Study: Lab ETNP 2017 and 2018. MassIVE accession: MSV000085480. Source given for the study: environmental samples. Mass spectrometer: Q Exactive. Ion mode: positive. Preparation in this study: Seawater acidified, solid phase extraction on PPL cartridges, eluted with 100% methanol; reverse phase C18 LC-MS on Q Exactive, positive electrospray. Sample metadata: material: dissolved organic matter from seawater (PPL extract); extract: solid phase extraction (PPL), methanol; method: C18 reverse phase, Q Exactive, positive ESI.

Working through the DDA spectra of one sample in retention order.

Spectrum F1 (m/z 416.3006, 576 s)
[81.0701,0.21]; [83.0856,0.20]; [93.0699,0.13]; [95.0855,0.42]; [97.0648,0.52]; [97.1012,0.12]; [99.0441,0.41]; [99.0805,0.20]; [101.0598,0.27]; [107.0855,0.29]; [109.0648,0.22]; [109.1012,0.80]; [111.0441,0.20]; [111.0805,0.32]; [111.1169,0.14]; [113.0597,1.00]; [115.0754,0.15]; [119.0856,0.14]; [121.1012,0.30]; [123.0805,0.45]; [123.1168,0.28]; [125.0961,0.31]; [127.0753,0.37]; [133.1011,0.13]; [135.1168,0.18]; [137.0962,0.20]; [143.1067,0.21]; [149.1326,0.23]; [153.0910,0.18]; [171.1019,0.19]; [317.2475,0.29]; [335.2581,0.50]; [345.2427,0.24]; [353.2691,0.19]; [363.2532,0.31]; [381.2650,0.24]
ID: Likely formula C22H38O6 ([M+NH4]+, ion C22H42NO6+). Estimated probability 0.90.
Assigned peaks: 363.2532 C22H35O4+ (loss of 2 H2O + NH3); 353.2691 C21H37O4+ (loss of CH5NO2); 345.2427 C22H33O3+ (loss of H9NO3); 335.2581 C21H35O3+ (loss of CH7NO3); 317.2475 C21H33O2+ (loss of CH9NO4); 171.1019 C9H15O3+; 153.0910 C9H13O2+; 149.1326 C11H17+; 143.1067 C8H15O2+; 135.1168 C10H15+; 127.0753 C7H11O2+; 125.0961 C8H13O+; 119.0856 C9H11+; 115.0754 C6H11O2+; 113.0597 C6H9O2+; 111.1169 C8H15+; 111.0805 C7H11O+; 111.0441 C6H7O2+; 109.1012 C8H13+; 109.0648 C7H9O+; 107.0855 C8H11+; 101.0598 C5H9O2+; 99.0805 C6H11O+; 99.0441 C5H7O2+; 97.1012 C7H13+; 97.0648 C6H9O+; 95.0855 C7H11+; 93.0699 C7H9+; 83.0856 C6H11+; 81.0701 C6H9+

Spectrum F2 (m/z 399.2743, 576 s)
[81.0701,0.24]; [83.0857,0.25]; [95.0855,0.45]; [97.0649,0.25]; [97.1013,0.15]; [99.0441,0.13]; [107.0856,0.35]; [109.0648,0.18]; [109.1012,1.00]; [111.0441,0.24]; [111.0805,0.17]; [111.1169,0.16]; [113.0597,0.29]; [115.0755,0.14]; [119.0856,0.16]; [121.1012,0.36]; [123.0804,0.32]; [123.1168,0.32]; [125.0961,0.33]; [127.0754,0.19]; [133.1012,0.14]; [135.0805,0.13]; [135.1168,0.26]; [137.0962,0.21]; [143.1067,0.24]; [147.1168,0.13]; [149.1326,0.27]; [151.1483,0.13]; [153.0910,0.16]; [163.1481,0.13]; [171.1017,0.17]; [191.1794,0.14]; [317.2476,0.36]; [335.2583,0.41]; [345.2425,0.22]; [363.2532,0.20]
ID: Likely formula C22H38O6 ([M+H]+, ion C22H39O6+). Estimated probability 0.84.
Assigned peaks: 363.2532 C22H35O4+ (loss of 2 H2O); 345.2425 C22H33O3+ (loss of 3 H2O); 335.2583 C21H35O3+ (loss of CH2O2 + H2O); 317.2476 C21H33O2+ (loss of CH6O4); 191.1794 C14H23+; 171.1017 C9H15O3+; 163.1481 C12H19+; 153.0910 C9H13O2+; 151.1483 C11H19+; 149.1326 C11H17+; 147.1168 C11H15+; 143.1067 C8H15O2+; 135.1168 C10H15+; 135.0805 C9H11O+; 127.0754 C7H11O2+; 125.0961 C8H13O+; 119.0856 C9H11+; 115.0755 C6H11O2+; 113.0597 C6H9O2+; 111.1169 C8H15+; 111.0805 C7H11O+; 111.0441 C6H7O2+; 109.1012 C8H13+; 109.0648 C7H9O+; 107.0856 C8H11+; 99.0441 C5H7O2+; 97.1013 C7H13+; 97.0649 C6H9O+; 95.0855 C7H11+; 83.0857 C6H11+; 81.0701 C6H9+

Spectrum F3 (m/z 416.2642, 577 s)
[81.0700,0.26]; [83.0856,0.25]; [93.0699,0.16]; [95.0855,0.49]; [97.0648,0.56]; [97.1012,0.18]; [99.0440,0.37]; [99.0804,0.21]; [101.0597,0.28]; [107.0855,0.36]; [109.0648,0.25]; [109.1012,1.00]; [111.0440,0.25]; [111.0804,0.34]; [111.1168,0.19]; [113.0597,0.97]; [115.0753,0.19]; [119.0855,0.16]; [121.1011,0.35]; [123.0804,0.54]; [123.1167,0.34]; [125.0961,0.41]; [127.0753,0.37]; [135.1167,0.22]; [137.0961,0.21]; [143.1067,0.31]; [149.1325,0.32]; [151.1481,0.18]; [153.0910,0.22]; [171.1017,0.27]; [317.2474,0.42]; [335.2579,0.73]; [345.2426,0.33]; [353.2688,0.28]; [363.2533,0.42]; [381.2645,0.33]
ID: Likely formula C21H34O7 ([M+NH4]+, ion C21H38NO7+). Estimated probability 0.78.
Assigned peaks: 171.1017 C9H15O3+; 153.0910 C9H13O2+; 151.1481 C11H19+; 149.1325 C11H17+; 143.1067 C8H15O2+; 135.1167 C10H15+; 127.0753 C7H11O2+; 125.0961 C8H13O+; 119.0855 C9H11+; 115.0753 C6H11O2+; 113.0597 C6H9O2+; 111.1168 C8H15+; 111.0804 C7H11O+; 111.0440 C6H7O2+; 109.1012 C8H13+; 109.0648 C7H9O+; 107.0855 C8H11+; 101.0597 C5H9O2+; 99.0804 C6H11O+; 99.0440 C5H7O2+; 97.1012 C7H13+; 97.0648 C6H9O+; 95.0855 C7H11+; 93.0699 C7H9+; 83.0856 C6H11+; 81.0700 C6H9+

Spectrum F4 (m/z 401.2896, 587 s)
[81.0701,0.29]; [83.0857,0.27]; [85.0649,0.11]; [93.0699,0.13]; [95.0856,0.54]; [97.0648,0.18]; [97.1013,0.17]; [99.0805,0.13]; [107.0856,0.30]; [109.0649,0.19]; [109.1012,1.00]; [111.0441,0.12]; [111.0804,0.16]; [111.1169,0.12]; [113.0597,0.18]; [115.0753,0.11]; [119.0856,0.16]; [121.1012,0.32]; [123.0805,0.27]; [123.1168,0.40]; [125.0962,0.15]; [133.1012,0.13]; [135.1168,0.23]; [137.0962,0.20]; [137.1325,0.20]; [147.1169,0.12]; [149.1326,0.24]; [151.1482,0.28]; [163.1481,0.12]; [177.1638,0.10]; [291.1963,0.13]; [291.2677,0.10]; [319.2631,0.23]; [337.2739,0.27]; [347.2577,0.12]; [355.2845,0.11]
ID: Tentative composition C22H41O6+. Estimated probability 0.89.
Assigned peaks: 355.2845 C21H39O4+ (loss of CH2O2); 347.2577 C22H35O3+ (loss of 3 H2O); 337.2739 C21H37O3+ (loss of CH2O2 + H2O); 319.2631 C21H35O2+ (loss of CH6O4); 291.2677 C20H35O+; 177.1638 C13H21+; 163.1481 C12H19+; 151.1482 C11H19+; 149.1326 C11H17+; 147.1169 C11H15+; 137.1325 C10H17+; 135.1168 C10H15+; 125.0962 C8H13O+; 119.0856 C9H11+; 115.0753 C6H11O2+; 113.0597 C6H9O2+; 111.1169 C8H15+; 111.0804 C7H11O+; 111.0441 C6H7O2+; 109.1012 C8H13+; 109.0649 C7H9O+; 107.0856 C8H11+; 99.0805 C6H11O+; 97.1013 C7H13+; 97.0648 C6H9O+; 95.0856 C7H11+; 93.0699 C7H9+; 85.0649 C5H9O+; 83.0857 C6H11+; 81.0701 C6H9+

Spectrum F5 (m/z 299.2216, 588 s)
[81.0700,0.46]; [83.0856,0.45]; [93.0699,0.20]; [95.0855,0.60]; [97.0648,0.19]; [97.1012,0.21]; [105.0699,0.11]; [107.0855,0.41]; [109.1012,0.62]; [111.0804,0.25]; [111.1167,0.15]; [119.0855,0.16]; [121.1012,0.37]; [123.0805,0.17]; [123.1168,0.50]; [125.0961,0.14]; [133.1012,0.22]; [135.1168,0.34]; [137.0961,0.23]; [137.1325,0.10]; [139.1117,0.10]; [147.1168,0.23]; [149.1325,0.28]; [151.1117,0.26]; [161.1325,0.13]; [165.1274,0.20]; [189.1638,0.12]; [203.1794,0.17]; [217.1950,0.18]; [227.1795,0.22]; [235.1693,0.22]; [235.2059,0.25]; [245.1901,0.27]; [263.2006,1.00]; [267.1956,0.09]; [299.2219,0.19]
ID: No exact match. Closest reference: 8-hydroxy-8-(3-octyloxiran-2-yl)octanoic acid, CCCCCCCCC1OC1C(O)CCCCCCC(=O)O ([M+H]+ 315.2530), shifted by -16.0313 (-CH4). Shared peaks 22, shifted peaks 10. Formula C17H30O4, [M+H]+. The link is tentative.
Assigned peaks: 299.2219 precursor; 263.2006 C17H27O2+ (loss of 2 H2O); 245.1901 C17H25O+ (loss of 3 H2O); 235.2059 C16H27O+ (loss of CH2O2 + H2O); 227.1795 C17H23+ (loss of H8O4); 217.1950 C16H25+ (loss of CH6O4); 165.1274 C11H17O+; 161.1325 C12H17+; 151.1117 C10H15O+; 149.1325 C11H17+; 147.1168 C11H15+; 139.1117 C9H15O+; 137.1325 C10H17+; 135.1168 C10H15+; 125.0961 C8H13O+; 119.0855 C9H11+; 111.0804 C7H11O+; 109.1012 C8H13+; 107.0855 C8H11+; 105.0699 C8H9+; 97.1012 C7H13+; 97.0648 C6H9O+; 95.0855 C7H11+; 93.0699 C7H9+; 83.0856 C6H11+; 81.0700 C6H9+

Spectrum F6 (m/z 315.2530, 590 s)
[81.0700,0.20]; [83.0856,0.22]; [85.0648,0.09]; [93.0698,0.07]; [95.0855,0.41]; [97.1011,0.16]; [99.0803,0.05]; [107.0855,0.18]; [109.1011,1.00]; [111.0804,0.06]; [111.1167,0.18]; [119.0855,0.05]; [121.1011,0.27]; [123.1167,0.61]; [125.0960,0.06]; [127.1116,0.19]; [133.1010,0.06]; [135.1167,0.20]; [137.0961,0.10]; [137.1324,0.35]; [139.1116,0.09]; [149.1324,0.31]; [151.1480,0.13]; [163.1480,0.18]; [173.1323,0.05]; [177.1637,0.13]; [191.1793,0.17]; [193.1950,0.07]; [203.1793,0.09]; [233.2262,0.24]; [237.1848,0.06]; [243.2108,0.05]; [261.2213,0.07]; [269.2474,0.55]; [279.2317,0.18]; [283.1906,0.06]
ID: Likely formula C18H34O4 ([M+H]+, ion C18H35O4+). Estimated probability 0.94.
Assigned peaks: 279.2317 C18H31O2+ (loss of 2 H2O); 269.2474 C17H33O2+ (loss of CH2O2); 261.2213 C18H29O+ (loss of 3 H2O); 243.2108 C18H27+ (loss of H8O4); 237.1848 C15H25O2+ (loss of C3H10O2); 233.2262 C17H29+ (loss of CH6O4); 203.1793 C15H23+; 193.1950 C14H25+; 173.1323 C13H17+; 163.1480 C12H19+; 151.1480 C11H19+; 149.1324 C11H17+; 139.1116 C9H15O+; 137.1324 C10H17+; 135.1167 C10H15+; 127.1116 C8H15O+; 125.0960 C8H13O+; 119.0855 C9H11+; 111.1167 C8H15+; 111.0804 C7H11O+; 109.1011 C8H13+; 107.0855 C8H11+; 99.0803 C6H11O+; 97.1011 C7H13+; 95.0855 C7H11+; 93.0698 C7H9+; 85.0648 C5H9O+; 83.0856 C6H11+; 81.0700 C6H9+

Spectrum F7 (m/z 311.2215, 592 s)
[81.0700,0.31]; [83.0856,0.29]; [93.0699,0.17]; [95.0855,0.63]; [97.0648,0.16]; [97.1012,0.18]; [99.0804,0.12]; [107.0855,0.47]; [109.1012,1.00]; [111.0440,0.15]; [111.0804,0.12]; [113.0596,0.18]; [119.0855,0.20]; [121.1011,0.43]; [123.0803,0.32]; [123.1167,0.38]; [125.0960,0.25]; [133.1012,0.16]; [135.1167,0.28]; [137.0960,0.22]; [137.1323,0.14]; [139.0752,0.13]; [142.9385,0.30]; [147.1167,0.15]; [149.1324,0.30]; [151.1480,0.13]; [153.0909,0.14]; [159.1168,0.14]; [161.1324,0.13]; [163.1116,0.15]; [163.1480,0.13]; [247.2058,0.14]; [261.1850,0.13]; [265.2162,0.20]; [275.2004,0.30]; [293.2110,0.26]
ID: Level 3: related to FA 18:4, with +H2O2 (+34.0055 Da). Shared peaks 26, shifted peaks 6. Likely C18H30O4, observed as [M+H]+. Treat the relationship as a lead only.
Assigned peaks: 293.2110 C18H29O3+ (loss of H2O); 275.2004 C18H27O2+ (loss of 2 H2O); 265.2162 C17H29O2+ (loss of CH2O2); 163.1480 C12H19+; 163.1116 C11H15O+; 161.1324 C12H17+; 159.1168 C12H15+; 153.0909 C9H13O2+; 149.1324 C11H17+; 147.1167 C11H15+; 139.0752 C8H11O2+; 135.1167 C10H15+; 125.0960 C8H13O+; 119.0855 C9H11+; 113.0596 C6H9O2+; 111.0804 C7H11O+; 109.1012 C8H13+; 107.0855 C8H11+; 99.0804 C6H11O+; 95.0855 C7H11+; 93.0699 C7H9+; 83.0856 C6H11+; 81.0700 C6H9+

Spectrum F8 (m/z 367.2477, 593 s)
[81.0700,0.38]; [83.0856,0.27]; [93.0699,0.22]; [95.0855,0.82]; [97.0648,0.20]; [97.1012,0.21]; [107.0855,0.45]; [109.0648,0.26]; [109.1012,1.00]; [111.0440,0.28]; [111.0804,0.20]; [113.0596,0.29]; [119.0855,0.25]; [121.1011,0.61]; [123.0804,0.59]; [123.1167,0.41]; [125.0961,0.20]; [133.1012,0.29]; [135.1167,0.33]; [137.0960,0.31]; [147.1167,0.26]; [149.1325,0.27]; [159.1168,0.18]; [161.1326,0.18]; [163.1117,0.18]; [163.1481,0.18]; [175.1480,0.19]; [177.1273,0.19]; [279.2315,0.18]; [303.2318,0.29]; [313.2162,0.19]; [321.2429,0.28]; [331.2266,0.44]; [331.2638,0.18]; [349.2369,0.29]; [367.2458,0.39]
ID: Likely formula C21H34O5 ([M+H]+, ion C21H35O5+). Estimated probability 0.83.
Assigned peaks: 367.2458 precursor; 349.2369 C21H33O4+ (loss of H2O); 331.2266 C21H31O3+ (loss of 2 H2O); 321.2429 C20H33O3+ (loss of CH2O2); 313.2162 C21H29O2+ (loss of 3 H2O); 303.2318 C20H31O2+ (loss of CH2O2 + H2O); 279.2315 C18H31O2+ (loss of C3H4O3); 177.1273 C12H17O+; 175.1480 C13H19+; 163.1481 C12H19+; 163.1117 C11H15O+; 161.1326 C12H17+; 159.1168 C12H15+; 149.1325 C11H17+; 147.1167 C11H15+; 135.1167 C10H15+; 125.0961 C8H13O+; 119.0855 C9H11+; 113.0596 C6H9O2+; 111.0804 C7H11O+; 111.0440 C6H7O2+; 109.1012 C8H13+; 109.0648 C7H9O+; 107.0855 C8H11+; 97.1012 C7H13+; 97.0648 C6H9O+; 95.0855 C7H11+; 93.0699 C7H9+; 83.0856 C6H11+; 81.0700 C6H9+

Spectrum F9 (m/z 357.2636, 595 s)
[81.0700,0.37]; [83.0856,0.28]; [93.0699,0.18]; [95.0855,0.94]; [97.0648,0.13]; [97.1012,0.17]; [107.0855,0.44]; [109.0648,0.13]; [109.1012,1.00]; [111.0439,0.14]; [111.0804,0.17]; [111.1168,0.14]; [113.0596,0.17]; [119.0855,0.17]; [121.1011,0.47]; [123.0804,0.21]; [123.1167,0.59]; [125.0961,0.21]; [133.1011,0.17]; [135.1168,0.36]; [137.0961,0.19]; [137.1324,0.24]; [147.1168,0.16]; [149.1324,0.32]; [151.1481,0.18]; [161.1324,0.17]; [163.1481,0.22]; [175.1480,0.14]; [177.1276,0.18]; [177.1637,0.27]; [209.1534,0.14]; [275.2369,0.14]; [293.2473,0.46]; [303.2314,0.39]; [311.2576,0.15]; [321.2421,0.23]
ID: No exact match. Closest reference: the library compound, O=C(O)CCCCCCCCCCC(=O)CCCCC(=O)O ([M+H]+ 315.2166), shifted by +42.0470 (+C3H6). (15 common, 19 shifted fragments) That gives C20H36O5 ([M+H]+). Suggests C3H6 more (longer chain). The scaffold is a hypothesis.
Assigned peaks: 321.2421 C20H33O3+ (loss of 2 H2O); 303.2314 C20H31O2+ (loss of 3 H2O); 293.2473 C19H33O2+ (loss of CH2O2 + H2O); 275.2369 C19H31O+ (loss of CH6O4); 177.1637 C13H21+; 177.1276 C12H17O+; 175.1480 C13H19+; 163.1481 C12H19+; 161.1324 C12H17+; 151.1481 C11H19+; 149.1324 C11H17+; 147.1168 C11H15+; 137.1324 C10H17+; 135.1168 C10H15+; 119.0855 C9H11+; 111.1168 C8H15+; 111.0804 C7H11O+; 109.1012 C8H13+; 107.0855 C8H11+; 97.1012 C7H13+; 97.0648 C6H9O+; 95.0855 C7H11+; 93.0699 C7H9+; 83.0856 C6H11+; 81.0700 C6H9+

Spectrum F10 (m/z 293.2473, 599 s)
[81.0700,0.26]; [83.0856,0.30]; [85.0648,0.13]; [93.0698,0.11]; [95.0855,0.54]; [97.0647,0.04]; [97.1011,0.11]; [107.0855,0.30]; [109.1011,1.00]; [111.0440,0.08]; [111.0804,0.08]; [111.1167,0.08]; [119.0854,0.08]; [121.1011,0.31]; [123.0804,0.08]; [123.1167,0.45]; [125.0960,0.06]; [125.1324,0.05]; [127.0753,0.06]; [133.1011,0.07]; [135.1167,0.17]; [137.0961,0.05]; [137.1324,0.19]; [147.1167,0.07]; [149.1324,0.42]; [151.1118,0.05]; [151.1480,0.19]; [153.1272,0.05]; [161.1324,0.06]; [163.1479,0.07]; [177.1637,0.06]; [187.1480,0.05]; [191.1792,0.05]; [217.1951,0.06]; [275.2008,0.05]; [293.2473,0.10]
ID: Likely formula C19H32O2 ([M+H]+, ion C19H33O2+). Likely class: Fatty Acyls. Estimated probability 0.89.
Assigned peaks: 293.2473 precursor; 217.1951 C16H25+ (loss of C3H8O2); 191.1792 C14H23+; 177.1637 C13H21+; 163.1479 C12H19+; 161.1324 C12H17+; 153.1272 C10H17O+; 151.1480 C11H19+; 151.1118 C10H15O+; 149.1324 C11H17+; 147.1167 C11H15+; 137.1324 C10H17+; 135.1167 C10H15+; 127.0753 C7H11O2+; 125.1324 C9H17+; 125.0960 C8H13O+; 119.0854 C9H11+; 111.1167 C8H15+; 111.0804 C7H11O+; 111.0440 C6H7O2+; 109.1011 C8H13+; 107.0855 C8H11+; 97.1011 C7H13+; 97.0647 C6H9O+; 95.0855 C7H11+; 93.0698 C7H9+; 85.0648 C5H9O+; 83.0856 C6H11+; 81.0700 C6H9+

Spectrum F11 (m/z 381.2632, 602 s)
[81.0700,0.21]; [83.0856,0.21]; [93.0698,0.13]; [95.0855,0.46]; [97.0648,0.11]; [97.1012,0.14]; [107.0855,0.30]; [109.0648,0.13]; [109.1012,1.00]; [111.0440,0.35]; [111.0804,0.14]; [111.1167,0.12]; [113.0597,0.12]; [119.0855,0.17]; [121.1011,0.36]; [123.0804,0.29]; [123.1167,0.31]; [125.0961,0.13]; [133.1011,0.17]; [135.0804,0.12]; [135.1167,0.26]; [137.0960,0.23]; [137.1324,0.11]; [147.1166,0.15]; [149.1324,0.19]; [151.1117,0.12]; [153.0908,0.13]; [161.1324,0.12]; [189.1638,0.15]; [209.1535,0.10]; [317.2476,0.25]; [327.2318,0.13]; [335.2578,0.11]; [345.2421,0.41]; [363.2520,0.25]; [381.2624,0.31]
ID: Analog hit: Muronic acid | C=C1C(=O)OC(CCCCCCCCCCCCCC(C)=O)C1C(=O)O | [M+H]+ | delta +14.0157 | +CH2. 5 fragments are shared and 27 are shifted. So [M+H]+ of C22H36O5. The scaffold is a hypothesis.
Assigned peaks: 381.2624 precursor; 363.2520 C22H35O4+ (loss of H2O); 345.2421 C22H33O3+ (loss of 2 H2O); 335.2578 C21H35O3+ (loss of CH2O2); 327.2318 C22H31O2+ (loss of 3 H2O); 317.2476 C21H33O2+ (loss of CH2O2 + H2O); 189.1638 C14H21+; 161.1324 C12H17+; 149.1324 C11H17+; 147.1166 C11H15+; 137.1324 C10H17+; 135.1167 C10H15+; 135.0804 C9H11O+; 119.0855 C9H11+; 111.1167 C8H15+; 111.0804 C7H11O+; 109.1012 C8H13+; 109.0648 C7H9O+; 107.0855 C8H11+; 97.1012 C7H13+; 97.0648 C6H9O+; 95.0855 C7H11+; 93.0698 C7H9+; 83.0856 C6H11+; 81.0700 C6H9+

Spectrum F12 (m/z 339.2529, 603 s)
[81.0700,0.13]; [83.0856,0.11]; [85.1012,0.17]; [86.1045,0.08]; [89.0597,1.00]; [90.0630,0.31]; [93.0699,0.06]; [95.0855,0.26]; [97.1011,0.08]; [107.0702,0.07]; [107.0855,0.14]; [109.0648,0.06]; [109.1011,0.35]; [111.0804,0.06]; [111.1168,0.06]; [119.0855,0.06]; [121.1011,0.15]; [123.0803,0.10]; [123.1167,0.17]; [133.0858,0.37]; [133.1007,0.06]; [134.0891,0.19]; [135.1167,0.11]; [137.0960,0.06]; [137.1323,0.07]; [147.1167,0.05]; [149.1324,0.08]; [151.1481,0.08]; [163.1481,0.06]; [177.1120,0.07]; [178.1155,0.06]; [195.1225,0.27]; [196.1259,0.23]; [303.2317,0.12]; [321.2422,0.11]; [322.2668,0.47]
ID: Likely formula C20H34O4 ([M+H]+, ion C20H35O4+). Estimated probability 0.94.
Assigned peaks: 321.2422 C20H33O3+ (loss of H2O); 303.2317 C20H31O2+ (loss of 2 H2O); 163.1481 C12H19+; 151.1481 C11H19+; 149.1324 C11H17+; 147.1167 C11H15+; 137.1323 C10H17+; 135.1167 C10H15+; 119.0855 C9H11+; 111.1168 C8H15+; 111.0804 C7H11O+; 109.1011 C8H13+; 109.0648 C7H9O+; 107.0855 C8H11+; 107.0702 C4H11O3+; 97.1011 C7H13+; 95.0855 C7H11+; 93.0699 C7H9+; 85.1012 C6H13+; 83.0856 C6H11+; 81.0700 C6H9+

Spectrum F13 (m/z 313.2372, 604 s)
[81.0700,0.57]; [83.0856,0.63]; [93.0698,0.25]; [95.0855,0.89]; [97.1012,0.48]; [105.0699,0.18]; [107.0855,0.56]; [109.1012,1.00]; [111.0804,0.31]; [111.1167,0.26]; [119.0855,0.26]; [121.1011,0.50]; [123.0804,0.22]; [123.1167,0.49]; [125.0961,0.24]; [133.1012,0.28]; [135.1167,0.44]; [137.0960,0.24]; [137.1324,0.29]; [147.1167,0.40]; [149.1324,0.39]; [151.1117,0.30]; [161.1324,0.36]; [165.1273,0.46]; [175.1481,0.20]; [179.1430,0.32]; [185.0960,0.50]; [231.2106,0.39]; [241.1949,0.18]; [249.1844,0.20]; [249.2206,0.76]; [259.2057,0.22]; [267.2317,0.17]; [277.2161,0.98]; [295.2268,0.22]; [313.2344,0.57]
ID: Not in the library, but it fragments like FA 18:2 offset by +31.9898 = +O2. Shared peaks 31, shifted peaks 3. Likely C18H32O4, observed as [M+H]+. Treat the relationship as a lead only.
Assigned peaks: 313.2344 precursor; 295.2268 C18H31O3+ (loss of H2O); 277.2161 C18H29O2+ (loss of 2 H2O); 179.1430 C12H19O+; 165.1273 C11H17O+; 161.1324 C12H17+; 151.1117 C10H15O+; 149.1324 C11H17+; 147.1167 C11H15+; 137.1324 C10H17+; 135.1167 C10H15+; 125.0961 C8H13O+; 119.0855 C9H11+; 111.1167 C8H15+; 111.0804 C7H11O+; 109.1012 C8H13+; 107.0855 C8H11+; 105.0699 C8H9+; 97.1012 C7H13+; 95.0855 C7H11+; 93.0698 C7H9+; 83.0856 C6H11+; 81.0700 C6H9+

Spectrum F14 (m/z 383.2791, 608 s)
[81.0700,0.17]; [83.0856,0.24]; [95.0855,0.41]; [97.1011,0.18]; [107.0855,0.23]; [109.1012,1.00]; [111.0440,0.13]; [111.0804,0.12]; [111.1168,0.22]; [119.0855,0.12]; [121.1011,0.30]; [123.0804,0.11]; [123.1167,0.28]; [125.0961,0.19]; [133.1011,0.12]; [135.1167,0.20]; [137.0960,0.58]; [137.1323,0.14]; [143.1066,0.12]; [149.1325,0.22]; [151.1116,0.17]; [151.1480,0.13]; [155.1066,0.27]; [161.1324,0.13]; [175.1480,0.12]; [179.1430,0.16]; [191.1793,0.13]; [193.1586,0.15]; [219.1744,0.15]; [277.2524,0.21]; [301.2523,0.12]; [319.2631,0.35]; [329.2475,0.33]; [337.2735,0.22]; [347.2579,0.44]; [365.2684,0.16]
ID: Composition C22H39O5+; not identified further. Estimated probability 1.00.
Assigned peaks: 365.2684 C22H37O4+ (loss of H2O); 347.2579 C22H35O3+ (loss of 2 H2O); 337.2735 C21H37O3+ (loss of CH2O2); 329.2475 C22H33O2+ (loss of 3 H2O); 319.2631 C21H35O2+ (loss of CH2O2 + H2O); 301.2523 C21H33O+ (loss of CH6O4); 277.2524 C19H33O+; 219.1744 C15H23O+; 193.1586 C13H21O+; 191.1793 C14H23+; 179.1430 C12H19O+; 175.1480 C13H19+; 161.1324 C12H17+; 155.1066 C9H15O2+; 151.1480 C11H19+; 151.1116 C10H15O+; 149.1325 C11H17+; 143.1066 C8H15O2+; 137.1323 C10H17+; 135.1167 C10H15+; 125.0961 C8H13O+; 119.0855 C9H11+; 111.1168 C8H15+; 111.0804 C7H11O+; 111.0440 C6H7O2+; 109.1012 C8H13+; 107.0855 C8H11+; 97.1011 C7H13+; 95.0855 C7H11+; 83.0856 C6H11+; 81.0700 C6H9+

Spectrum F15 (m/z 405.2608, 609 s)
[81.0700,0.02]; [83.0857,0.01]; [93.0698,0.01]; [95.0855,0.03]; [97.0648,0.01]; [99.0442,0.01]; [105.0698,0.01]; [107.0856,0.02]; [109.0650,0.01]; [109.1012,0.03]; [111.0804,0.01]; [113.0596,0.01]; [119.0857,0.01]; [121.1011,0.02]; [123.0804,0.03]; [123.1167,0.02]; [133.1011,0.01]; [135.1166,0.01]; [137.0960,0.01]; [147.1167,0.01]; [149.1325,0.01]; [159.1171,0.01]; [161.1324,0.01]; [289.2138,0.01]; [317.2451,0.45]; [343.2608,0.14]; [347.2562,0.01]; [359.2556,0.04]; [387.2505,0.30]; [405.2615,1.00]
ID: Likely formula C22H38O5 ([M+Na]+, ion C22H38NaO5+). Estimated probability 0.93.
Assigned peaks: 405.2615 precursor; 387.2505 C22H36NaO4+ (loss of H2O); 359.2556 C21H36NaO3+ (loss of CH2O2); 343.2608 C21H36NaO2+ (loss of CH2O3); 317.2451 C19H34NaO2+ (loss of C3H4O3); 109.1012 C8H13+; 107.0856 C8H11+; 95.0855 C7H11+

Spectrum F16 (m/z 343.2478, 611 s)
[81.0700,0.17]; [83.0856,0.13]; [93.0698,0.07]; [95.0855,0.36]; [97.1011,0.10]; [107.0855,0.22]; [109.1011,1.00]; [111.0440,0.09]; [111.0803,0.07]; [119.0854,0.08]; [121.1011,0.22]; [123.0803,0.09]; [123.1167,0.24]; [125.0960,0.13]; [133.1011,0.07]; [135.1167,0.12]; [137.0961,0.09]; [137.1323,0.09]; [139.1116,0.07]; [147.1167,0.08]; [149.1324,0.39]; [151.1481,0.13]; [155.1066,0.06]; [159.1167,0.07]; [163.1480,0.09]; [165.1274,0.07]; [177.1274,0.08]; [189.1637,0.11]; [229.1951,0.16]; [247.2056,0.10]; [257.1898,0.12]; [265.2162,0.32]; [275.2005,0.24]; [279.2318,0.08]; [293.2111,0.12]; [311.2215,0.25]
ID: Likely formula C19H34O5 ([M+H]+, ion C19H35O5+). Estimated probability 0.95.
Assigned peaks: 311.2215 C18H31O4+ (loss of CH4O); 293.2111 C18H29O3+ (loss of CH6O2); 279.2318 C18H31O2+ (loss of CH2O2 + H2O); 275.2005 C18H27O2+ (loss of CH8O3); 265.2162 C17H29O2+ (loss of C2H6O3); 257.1898 C18H25O+ (loss of CH10O4); 247.2056 C17H27O+ (loss of C2H8O4); 229.1951 C17H25+; 177.1274 C12H17O+; 165.1274 C11H17O+; 163.1480 C12H19+; 159.1167 C12H15+; 155.1066 C9H15O2+; 151.1481 C11H19+; 149.1324 C11H17+; 147.1167 C11H15+; 139.1116 C9H15O+; 137.1323 C10H17+; 135.1167 C10H15+; 125.0960 C8H13O+; 119.0854 C9H11+; 111.0803 C7H11O+; 111.0440 C6H7O2+; 109.1011 C8H13+; 107.0855 C8H11+; 97.1011 C7H13+; 95.0855 C7H11+; 93.0698 C7H9+; 83.0856 C6H11+; 81.0700 C6H9+

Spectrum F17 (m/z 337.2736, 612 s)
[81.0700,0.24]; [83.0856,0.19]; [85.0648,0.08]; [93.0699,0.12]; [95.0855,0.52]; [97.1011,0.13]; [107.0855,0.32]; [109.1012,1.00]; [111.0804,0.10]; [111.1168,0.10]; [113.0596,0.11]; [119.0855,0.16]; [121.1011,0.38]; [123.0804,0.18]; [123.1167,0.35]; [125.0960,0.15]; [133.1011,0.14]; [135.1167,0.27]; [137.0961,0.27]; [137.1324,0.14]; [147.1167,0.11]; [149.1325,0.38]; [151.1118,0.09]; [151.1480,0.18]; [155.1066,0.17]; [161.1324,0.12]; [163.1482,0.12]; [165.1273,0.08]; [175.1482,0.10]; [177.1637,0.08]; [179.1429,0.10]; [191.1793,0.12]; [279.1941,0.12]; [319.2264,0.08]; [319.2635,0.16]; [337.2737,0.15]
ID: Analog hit: MG 16:1 | [M+H-H2O]+ | delta +26.0157 | +C2H2. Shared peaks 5, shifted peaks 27. That gives C21H37O3+. Suggests C2H2 more (two carbons and a double bond). The scaffold is a hypothesis. May be an in-source fragment of F14.
Assigned peaks: 337.2737 precursor; 179.1429 C12H19O+; 177.1637 C13H21+; 175.1482 C13H19+; 165.1273 C11H17O+; 163.1482 C12H19+; 161.1324 C12H17+; 155.1066 C9H15O2+; 151.1480 C11H19+; 151.1118 C10H15O+; 149.1325 C11H17+; 147.1167 C11H15+; 137.1324 C10H17+; 135.1167 C10H15+; 125.0960 C8H13O+; 119.0855 C9H11+; 111.1168 C8H15+; 111.0804 C7H11O+; 109.1012 C8H13+; 107.0855 C8H11+; 97.1011 C7H13+; 95.0855 C7H11+; 93.0699 C7H9+; 85.0648 C5H9O+; 83.0856 C6H11+; 81.0700 C6H9+

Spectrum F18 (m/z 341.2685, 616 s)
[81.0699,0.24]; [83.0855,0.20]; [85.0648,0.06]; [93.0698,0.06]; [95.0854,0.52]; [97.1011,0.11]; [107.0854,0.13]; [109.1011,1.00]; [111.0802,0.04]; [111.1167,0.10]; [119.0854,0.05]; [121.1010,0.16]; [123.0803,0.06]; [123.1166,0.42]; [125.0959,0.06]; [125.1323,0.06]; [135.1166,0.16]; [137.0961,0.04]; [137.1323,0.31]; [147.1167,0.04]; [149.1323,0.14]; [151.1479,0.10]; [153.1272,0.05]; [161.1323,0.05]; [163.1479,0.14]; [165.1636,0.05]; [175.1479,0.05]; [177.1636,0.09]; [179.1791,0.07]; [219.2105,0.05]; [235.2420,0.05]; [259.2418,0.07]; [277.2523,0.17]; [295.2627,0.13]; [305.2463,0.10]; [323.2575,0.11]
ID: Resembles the [M+H]+ spectrum of FA 20:2 (m/z 309.2788); the precursor differs by +O2. 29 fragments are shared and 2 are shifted. Ion C20H37O4+, neutral C20H36O4. The scaffold is a hypothesis.
Assigned peaks: 323.2575 C20H35O3+ (loss of H2O); 177.1636 C13H21+; 175.1479 C13H19+; 163.1479 C12H19+; 161.1323 C12H17+; 151.1479 C11H19+; 149.1323 C11H17+; 147.1167 C11H15+; 137.1323 C10H17+; 135.1166 C10H15+; 119.0854 C9H11+; 111.1167 C8H15+; 111.0802 C7H11O+; 109.1011 C8H13+; 107.0854 C8H11+; 97.1011 C7H13+; 95.0854 C7H11+; 93.0698 C7H9+; 85.0648 C5H9O+; 83.0855 C6H11+; 81.0699 C6H9+
